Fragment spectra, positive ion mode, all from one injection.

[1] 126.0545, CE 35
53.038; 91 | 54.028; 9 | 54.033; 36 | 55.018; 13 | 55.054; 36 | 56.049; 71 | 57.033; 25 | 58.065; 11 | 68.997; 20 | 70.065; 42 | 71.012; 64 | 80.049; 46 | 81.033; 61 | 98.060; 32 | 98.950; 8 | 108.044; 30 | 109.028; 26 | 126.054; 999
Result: The ion is C6H8NO2+. Estimated probability 1.00. Retention time: 3.0 min.
Fragment ions: 126.054 C6H8NO2+ (precursor); 109.028 C6H5O2+ (NH3 lost); 108.044 C6H6NO+ (H2O lost); 98.060 C5H8NO+ (CO lost); 81.033 C5H5O+ (CH3NO lost); 80.049 C5H6N+ (CH2O2 lost); 71.012 C3H3O2+ (C3H5N lost); 70.065 C4H8N+ (C2O2 lost); 68.997 C3HO2+ (C3H7N lost); 57.033 C3H5O+ (C3H3NO lost); 56.049 C3H6N+ (C3H2O2 lost); 55.054 C4H7+ (C2HNO2 lost); 55.018 C3H3O+ (C3H5NO lost); 54.033 C3H4N+ (C3H4O2 lost); 53.038 C4H5+ (C2H3NO2 lost)

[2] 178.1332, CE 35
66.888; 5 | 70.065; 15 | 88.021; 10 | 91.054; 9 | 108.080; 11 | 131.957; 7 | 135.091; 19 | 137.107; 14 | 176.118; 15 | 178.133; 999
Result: The ion is C10H16N3+. Estimated probability 1.00. Retention time: 2.9 min.
Fragment ions: 178.133 C10H16N3+ (precursor); 137.107 C8H13N2+ (C2H3N lost); 135.091 C8H11N2+ (C2H5N lost); 108.080 C7H10N+ (C3H6N2 lost); 91.054 C7H7+ (C3H9N3 lost); 70.065 C4H8N+ (C6H8N2 lost)

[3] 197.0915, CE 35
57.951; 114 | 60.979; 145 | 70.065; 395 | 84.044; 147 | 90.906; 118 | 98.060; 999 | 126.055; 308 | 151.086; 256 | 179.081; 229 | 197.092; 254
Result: The ion is C9H13N2O3+. Estimated probability 0.99. Retention time: 3.0 min.
Fragment ions: 197.092 C9H13N2O3+ (precursor); 179.081 C9H11N2O2+ (H2O lost); 151.086 C8H11N2O+ (CH2O2 lost); 126.055 C6H8NO2+ (C3H5NO lost); 98.060 C5H8NO+ (C4H5NO2 lost); 84.044 C4H6NO+ (C5H7NO2 lost); 70.065 C4H8N+ (C5H5NO3 lost)

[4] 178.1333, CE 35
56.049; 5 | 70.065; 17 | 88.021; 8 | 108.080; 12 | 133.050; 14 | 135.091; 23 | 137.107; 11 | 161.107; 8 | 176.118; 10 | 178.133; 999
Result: The ion is C10H16N3+. Estimated probability 1.00. Retention time: 3.1 min.
Fragment ions: 178.133 C10H16N3+ (precursor); 161.107 C10H13N2+ (NH3 lost); 137.107 C8H13N2+ (C2H3N lost); 135.091 C8H11N2+ (C2H5N lost); 108.080 C7H10N+ (C3H6N2 lost); 70.065 C4H8N+ (C6H8N2 lost); 56.049 C3H6N+ (C7H10N2 lost)

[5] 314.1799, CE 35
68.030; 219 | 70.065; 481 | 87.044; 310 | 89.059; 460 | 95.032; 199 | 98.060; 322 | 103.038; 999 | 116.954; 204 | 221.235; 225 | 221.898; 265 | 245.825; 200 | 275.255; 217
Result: The ion is C12H28NO8+. Another ion of the same compound would help confirm this. Estimated probability 0.95. Retention time: 3.1 min.
Fragment ions: 103.038 C4H7O3+; 89.059 C4H9O2+; 87.044 C4H7O2+

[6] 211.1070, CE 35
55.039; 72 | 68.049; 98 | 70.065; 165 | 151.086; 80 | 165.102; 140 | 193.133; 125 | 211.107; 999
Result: The ion is C10H15N2O3+. Likely class: Carboxylic acids and derivatives. Estimated probability 0.97. Retention time: 3.0 min.
Possible structures for C10H14N2O3 [M+H]+ (probability): Cyclic-Pro-hyp, O=C1C2CC(O)CN2C(=O)C2CCCN12: 11%; Pelopurin A, O=C1C2CCCN2C(=O)C2(O)CCCN12: 3%; other: 86%
Fragment ions: 211.107 C10H15N2O3+ (precursor); 165.102 C9H13N2O+ (CH2O2 lost); 151.086 C8H11N2O+ (C2H4O2 lost); 70.065 C4H8N+ (C6H7NO3 lost); 68.049 C4H6N+ (C6H9NO3 lost)

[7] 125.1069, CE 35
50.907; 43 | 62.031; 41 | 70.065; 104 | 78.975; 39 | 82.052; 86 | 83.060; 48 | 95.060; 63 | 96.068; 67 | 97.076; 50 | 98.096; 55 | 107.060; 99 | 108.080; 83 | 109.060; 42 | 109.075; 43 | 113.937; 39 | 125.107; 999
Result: The ion is C7H13N2+. Estimated probability 0.97. Retention time: 3.0 min.
Fragment ions: 125.107 C7H13N2+ (precursor); 109.075 C6H9N2+ (CH4 lost); 108.080 C7H10N+ (NH3 lost); 98.096 C6H12N+ (HCN lost); 97.076 C5H9N2+ (C2H4 lost); 95.060 C5H7N2+ (C2H6 lost); 83.060 C4H7N2+ (C3H6 lost); 70.065 C4H8N+ (C3H5N lost)

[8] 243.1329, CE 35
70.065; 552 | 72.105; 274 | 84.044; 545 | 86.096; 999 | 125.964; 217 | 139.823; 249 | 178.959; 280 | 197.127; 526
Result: Likely formula C11H18N2O4 ([M+H]+, ion C11H19N2O4+). Estimated probability 0.91. Retention time: 3.0 min.
Possible structures for C11H18N2O4 [M+H]+ (probability): CC(C)CC1NC(=O)C(CCC(=O)O)NC1=O: 18%; other: 82%
Fragment ions: 197.127 C10H17N2O2+ (CH2O2 lost); 86.096 C5H12N+ (C6H7NO4 lost); 84.044 C4H6NO+ (C7H13NO3 lost); 70.065 C4H8N+ (C7H11NO4 lost)

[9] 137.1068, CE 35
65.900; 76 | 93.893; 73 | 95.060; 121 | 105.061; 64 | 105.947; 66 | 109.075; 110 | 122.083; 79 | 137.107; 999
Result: Likely formula C8H12N2 ([M+H]+, ion C8H13N2+). Estimated probability 0.92. Retention time: 3.1 min.
Possible structures for C8H12N2 [M+H]+ (probability): 2-ethyl-3,5-dimethylpyrazine, CCc1ncc(C)nc1C: 26%; 2-Isopropyl-5-methylpyrazine, Cc1cnc(C(C)C)cn1: 18%; 3-Ethyl-2,5-dimethylpyrazine, CCc1nc(C)cnc1C: 12%; other: 44%
Fragment ions: 137.107 C8H13N2+ (precursor); 122.083 C7H10N2+•; 109.075 C6H9N2+ (C2H4 lost); 95.060 C5H7N2+ (C3H6 lost)

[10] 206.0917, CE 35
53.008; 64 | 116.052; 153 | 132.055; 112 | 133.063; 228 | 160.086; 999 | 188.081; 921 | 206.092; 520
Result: Likely formula C10H11N3O2 ([M+H]+, ion C10H12N3O2+). Estimated probability 0.99. Retention time: 3.1 min.
Possible structures for C10H11N3O2 [M+H]+ (probability): 4-(1H-imidazo[4,5-b]pyridin-2-yl)butanoic acid, O=C(O)CCCc1nc2ncccc2[nH]1: 46%; other: 54%
Fragment ions: 206.092 C10H12N3O2+ (precursor); 188.081 C10H10N3O+ (H2O lost); 160.086 C9H10N3+ (CH2O2 lost); 133.063 C7H7N3+•; 132.055 C7H6N3+ (C3H6O2 lost)

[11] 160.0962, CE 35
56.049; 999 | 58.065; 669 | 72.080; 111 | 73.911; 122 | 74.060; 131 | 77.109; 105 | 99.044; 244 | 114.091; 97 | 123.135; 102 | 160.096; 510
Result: Likely formula C7H13NO3 ([M+H]+, ion C7H14NO3+). Estimated probability 0.96. Retention time: 2.9 min.
Fragment ions: 160.096 C7H14NO3+ (precursor); 114.091 C6H12NO+ (CH2O2 lost); 99.044 C5H7O2+ (C2H7NO lost); 74.060 C3H8NO+ (C4H6O2 lost); 72.080 C4H10N+ (C3H4O3 lost); 58.065 C3H8N+ (C4H6O3 lost); 56.049 C3H6N+ (C4H8O3 lost)

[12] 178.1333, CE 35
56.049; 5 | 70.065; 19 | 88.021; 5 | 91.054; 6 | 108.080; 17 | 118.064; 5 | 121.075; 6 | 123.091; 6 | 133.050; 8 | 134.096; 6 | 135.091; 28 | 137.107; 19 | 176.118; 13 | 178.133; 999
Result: The ion is C10H16N3+. Estimated probability 1.00. Retention time: 3.0 min.
Fragment ions: 178.133 C10H16N3+ (precursor); 137.107 C8H13N2+ (C2H3N lost); 135.091 C8H11N2+ (C2H5N lost); 134.096 C9H12N+ (CH4N2 lost); 123.091 C7H11N2+ (C3H5N lost); 121.075 C7H9N2+ (C3H7N lost); 118.064 C8H8N+ (C2H8N2 lost); 108.080 C7H10N+ (C3H6N2 lost); 91.054 C7H7+ (C3H9N3 lost); 70.065 C4H8N+ (C6H8N2 lost); 56.049 C3H6N+ (C7H10N2 lost)

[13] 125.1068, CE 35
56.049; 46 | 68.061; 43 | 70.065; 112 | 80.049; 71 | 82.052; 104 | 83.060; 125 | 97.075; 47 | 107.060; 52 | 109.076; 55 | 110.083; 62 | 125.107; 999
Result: The ion is C7H13N2+. Estimated probability 1.00. Retention time: 3.0 min.
Fragment ions: 125.107 C7H13N2+ (precursor); 109.076 C6H9N2+ (CH4 lost); 97.075 C5H9N2+ (C2H4 lost); 83.060 C4H7N2+ (C3H6 lost); 80.049 C5H6N+ (C2H7N lost); 70.065 C4H8N+ (C3H5N lost); 56.049 C3H6N+ (C4H7N lost)

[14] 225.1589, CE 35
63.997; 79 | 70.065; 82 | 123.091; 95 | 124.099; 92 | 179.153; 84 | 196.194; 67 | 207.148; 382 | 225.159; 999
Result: Likely formula C12H20N2O2 ([M+H]+, ion C12H21N2O2+). Estimated probability 0.87. Retention time: 3.0 min.
Fragment ions: 225.159 C12H21N2O2+ (precursor); 207.148 C12H19N2O+ (H2O lost); 179.153 C11H19N2+ (CH2O2 lost); 123.091 C7H11N2+ (C5H10O2 lost); 70.065 C4H8N+ (C8H13NO2 lost)

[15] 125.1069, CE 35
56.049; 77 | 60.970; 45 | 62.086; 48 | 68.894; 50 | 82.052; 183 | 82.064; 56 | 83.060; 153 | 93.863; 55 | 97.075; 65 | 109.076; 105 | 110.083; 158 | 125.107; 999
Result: The ion is C7H13N2+. Estimated probability 0.98. Retention time: 2.9 min.
Fragment ions: 125.107 C7H13N2+ (precursor); 109.076 C6H9N2+ (CH4 lost); 97.075 C5H9N2+ (C2H4 lost); 83.060 C4H7N2+ (C3H6 lost); 82.064 C5H8N+ (C2H5N lost); 56.049 C3H6N+ (C4H7N lost)

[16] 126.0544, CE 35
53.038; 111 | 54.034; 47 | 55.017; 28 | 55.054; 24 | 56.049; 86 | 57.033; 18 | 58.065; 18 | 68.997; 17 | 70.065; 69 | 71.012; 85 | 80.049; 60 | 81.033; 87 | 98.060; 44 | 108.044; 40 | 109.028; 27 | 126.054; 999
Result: The ion is C6H8NO2+. Estimated probability 1.00. Retention time: 2.9 min.
Fragment ions: 126.054 C6H8NO2+ (precursor); 109.028 C6H5O2+ (NH3 lost); 108.044 C6H6NO+ (H2O lost); 98.060 C5H8NO+ (CO lost); 81.033 C5H5O+ (CH3NO lost); 80.049 C5H6N+ (CH2O2 lost); 71.012 C3H3O2+ (C3H5N lost); 70.065 C4H8N+ (C2O2 lost); 68.997 C3HO2+ (C3H7N lost); 57.033 C3H5O+ (C3H3NO lost); 56.049 C3H6N+ (C3H2O2 lost); 55.054 C4H7+ (C2HNO2 lost); 55.017 C3H3O+ (C3H5NO lost); 54.034 C3H4N+ (C3H4O2 lost); 53.038 C4H5+ (C2H3NO2 lost)

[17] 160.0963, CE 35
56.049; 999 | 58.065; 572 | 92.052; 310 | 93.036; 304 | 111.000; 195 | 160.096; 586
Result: Likely formula C7H13NO3 ([M+H]+, ion C7H14NO3+). Estimated probability 0.92. Retention time: 3.0 min.
Fragment ions: 160.096 C7H14NO3+ (precursor); 58.065 C3H8N+ (C4H6O3 lost); 56.049 C3H6N+ (C4H8O3 lost)

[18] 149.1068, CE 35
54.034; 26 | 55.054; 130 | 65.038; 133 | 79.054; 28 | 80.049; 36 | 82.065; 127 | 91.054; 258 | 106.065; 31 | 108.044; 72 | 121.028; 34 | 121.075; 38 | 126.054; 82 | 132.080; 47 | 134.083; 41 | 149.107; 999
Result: The ion is C9H13N2+. Estimated probability 1.00. Retention time: 3.0 min.
Possible structures for C9H12N2 [M+H]+ (probability): benzyl(ethyl)diazene, CCN=NCc1ccccc1: 5%; 7-Methyl-1,2,3,4-tetrahydro-1,8-naphthyridine, Cc1ccc2c(n1)NCCC2: 5%; other: 90%
Fragment ions: 149.107 C9H13N2+ (precursor); 134.083 C8H10N2+•; 132.080 C9H10N+ (NH3 lost); 121.075 C7H9N2+ (C2H4 lost); 106.065 C7H8N+ (C2H5N lost); 91.054 C7H7+ (C2H6N2 lost); 82.065 C5H8N+ (C4H5N lost); 80.049 C5H6N+ (C4H7N lost); 79.054 C6H7+ (C3H6N2 lost); 65.038 C5H5+ (C4H8N2 lost); 55.054 C4H7+ (C5H6N2 lost); 54.034 C3H4N+ (C6H9N lost)

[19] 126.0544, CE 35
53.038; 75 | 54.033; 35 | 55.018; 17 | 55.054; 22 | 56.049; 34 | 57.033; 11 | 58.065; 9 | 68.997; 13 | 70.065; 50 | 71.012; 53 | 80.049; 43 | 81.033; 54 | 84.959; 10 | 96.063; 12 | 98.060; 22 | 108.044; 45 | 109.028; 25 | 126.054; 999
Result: The ion is C6H8NO2+. Estimated probability 1.00. Retention time: 3.0 min.
Fragment ions: 126.054 C6H8NO2+ (precursor); 109.028 C6H5O2+ (NH3 lost); 108.044 C6H6NO+ (H2O lost); 98.060 C5H8NO+ (CO lost); 81.033 C5H5O+ (CH3NO lost); 80.049 C5H6N+ (CH2O2 lost); 71.012 C3H3O2+ (C3H5N lost); 70.065 C4H8N+ (C2O2 lost); 68.997 C3HO2+ (C3H7N lost); 57.033 C3H5O+ (C3H3NO lost); 56.049 C3H6N+ (C3H2O2 lost); 55.054 C4H7+ (C2HNO2 lost); 55.018 C3H3O+ (C3H5NO lost); 54.033 C3H4N+ (C3H4O2 lost); 53.038 C4H5+ (C2H3NO2 lost)

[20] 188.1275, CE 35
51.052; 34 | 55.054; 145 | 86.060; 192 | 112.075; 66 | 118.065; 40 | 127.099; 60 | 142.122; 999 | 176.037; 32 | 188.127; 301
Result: Likely formula C9H17NO3 ([M+H]+, ion C9H18NO3+). Estimated probability 1.00. Retention time: 3.0 min.
Fragment ions: 188.127 C9H18NO3+ (precursor); 142.122 C8H16NO+ (CH2O2 lost); 118.065 C8H8N+ (CH10O3 lost); 112.075 C6H10NO+ (C3H8O2 lost); 86.060 C4H8NO+ (C5H10O2 lost); 55.054 C4H7+ (C5H11NO3 lost)

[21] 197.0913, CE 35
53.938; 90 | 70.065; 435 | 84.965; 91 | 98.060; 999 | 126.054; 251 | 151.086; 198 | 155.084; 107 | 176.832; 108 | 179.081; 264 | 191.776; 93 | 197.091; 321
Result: The ion is C9H13N2O3+. Estimated probability 0.99. Retention time: 3.1 min.
Fragment ions: 197.091 C9H13N2O3+ (precursor); 179.081 C9H11N2O2+ (H2O lost); 151.086 C8H11N2O+ (CH2O2 lost); 126.054 C6H8NO2+ (C3H5NO lost); 98.060 C5H8NO+ (C4H5NO2 lost); 70.065 C4H8N+ (C5H5NO3 lost)

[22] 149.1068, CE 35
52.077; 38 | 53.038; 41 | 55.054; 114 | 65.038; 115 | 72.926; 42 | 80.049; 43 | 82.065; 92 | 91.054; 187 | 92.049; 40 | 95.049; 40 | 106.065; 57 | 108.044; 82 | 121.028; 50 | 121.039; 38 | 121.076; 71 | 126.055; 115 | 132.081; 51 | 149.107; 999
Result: The ion is C9H13N2+. Estimated probability 1.00. Retention time: 2.9 min.
Possible structures for C9H12N2 [M+H]+ (probability): benzyl(ethyl)diazene, CCN=NCc1ccccc1: 5%; 7-Methyl-1,2,3,4-tetrahydro-1,8-naphthyridine, Cc1ccc2c(n1)NCCC2: 5%; other: 90%
Fragment ions: 149.107 C9H13N2+ (precursor); 132.081 C9H10N+ (NH3 lost); 121.076 C7H9N2+ (C2H4 lost); 106.065 C7H8N+ (C2H5N lost); 92.049 C6H6N+ (C3H7N lost); 91.054 C7H7+ (C2H6N2 lost); 82.065 C5H8N+ (C4H5N lost); 80.049 C5H6N+ (C4H7N lost); 65.038 C5H5+ (C4H8N2 lost); 55.054 C4H7+ (C5H6N2 lost); 53.038 C4H5+ (C5H8N2 lost)

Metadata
Species: Homo sapiens
Instrument: Obitrap ID-X Tribrid
Time: 219 days post-mortem
Clinical group: deceased body donor
Decomposition stage: Skeletonised
Method: HILIC, positive ESI, metabolomics
Material: tibial bone
Study: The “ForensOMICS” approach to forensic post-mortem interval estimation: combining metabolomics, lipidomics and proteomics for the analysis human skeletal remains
